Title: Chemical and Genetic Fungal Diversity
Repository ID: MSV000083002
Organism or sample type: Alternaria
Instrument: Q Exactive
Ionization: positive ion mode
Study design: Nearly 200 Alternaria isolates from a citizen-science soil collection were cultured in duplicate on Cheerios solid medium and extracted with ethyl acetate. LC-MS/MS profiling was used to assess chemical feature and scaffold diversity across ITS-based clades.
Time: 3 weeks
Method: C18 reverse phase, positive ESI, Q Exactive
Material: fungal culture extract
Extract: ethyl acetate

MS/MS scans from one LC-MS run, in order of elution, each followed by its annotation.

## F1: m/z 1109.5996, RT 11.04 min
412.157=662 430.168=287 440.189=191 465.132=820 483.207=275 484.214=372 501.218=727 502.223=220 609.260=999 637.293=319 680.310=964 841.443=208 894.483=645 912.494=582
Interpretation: Not annotated.

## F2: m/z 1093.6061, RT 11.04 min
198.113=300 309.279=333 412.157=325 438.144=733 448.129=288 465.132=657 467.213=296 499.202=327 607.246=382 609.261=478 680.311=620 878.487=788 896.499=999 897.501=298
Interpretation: Not annotated.

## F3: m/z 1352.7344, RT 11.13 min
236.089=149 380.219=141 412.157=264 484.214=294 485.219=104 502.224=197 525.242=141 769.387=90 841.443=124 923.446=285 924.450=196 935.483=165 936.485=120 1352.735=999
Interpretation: Unknown.

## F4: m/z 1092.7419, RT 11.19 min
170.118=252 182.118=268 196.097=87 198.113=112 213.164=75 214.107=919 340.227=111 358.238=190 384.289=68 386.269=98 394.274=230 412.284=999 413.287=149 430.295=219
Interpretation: No confident match or formula.

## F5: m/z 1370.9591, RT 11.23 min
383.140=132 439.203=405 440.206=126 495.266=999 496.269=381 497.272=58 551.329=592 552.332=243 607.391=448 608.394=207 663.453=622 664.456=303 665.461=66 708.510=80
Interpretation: Unknown.

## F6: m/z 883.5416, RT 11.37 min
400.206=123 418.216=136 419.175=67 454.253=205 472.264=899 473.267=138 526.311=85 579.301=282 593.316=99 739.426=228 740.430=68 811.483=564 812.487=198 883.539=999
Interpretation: No confident match or formula.

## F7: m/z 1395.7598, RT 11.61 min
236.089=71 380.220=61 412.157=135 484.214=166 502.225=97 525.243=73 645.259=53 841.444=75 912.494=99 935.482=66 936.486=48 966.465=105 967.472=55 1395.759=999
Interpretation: Unknown.

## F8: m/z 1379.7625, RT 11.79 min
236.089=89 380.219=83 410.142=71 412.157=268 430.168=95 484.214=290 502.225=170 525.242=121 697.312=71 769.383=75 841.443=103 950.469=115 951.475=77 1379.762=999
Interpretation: No annotation.

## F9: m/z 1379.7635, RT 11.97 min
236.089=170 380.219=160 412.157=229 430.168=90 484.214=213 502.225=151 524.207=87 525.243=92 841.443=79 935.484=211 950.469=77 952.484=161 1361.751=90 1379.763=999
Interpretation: Unknown.

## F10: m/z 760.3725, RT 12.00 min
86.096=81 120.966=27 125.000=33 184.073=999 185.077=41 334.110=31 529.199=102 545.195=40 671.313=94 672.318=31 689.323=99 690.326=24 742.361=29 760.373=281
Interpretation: No confident match or formula.

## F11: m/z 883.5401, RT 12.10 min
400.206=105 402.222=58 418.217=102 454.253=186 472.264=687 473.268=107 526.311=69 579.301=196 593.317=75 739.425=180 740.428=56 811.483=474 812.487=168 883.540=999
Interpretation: No confident match or formula.

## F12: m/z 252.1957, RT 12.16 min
57.070=58(C4H9+) 70.065=251(C4H8N+) 81.070=61(C6H9+) 95.085=58(C7H11+) 96.044=142(C5H6NO+) 109.101=59(C8H13+) 126.091=999(C7H12NO+) 127.095=34 170.082=32 211.144=38 212.094=34 212.128=136 234.185=99(C15H24NO+) 252.196=620(C15H26NO2+ (precursor))
Interpretation: Ion formula C15H26NO2+; adduct and structure open.
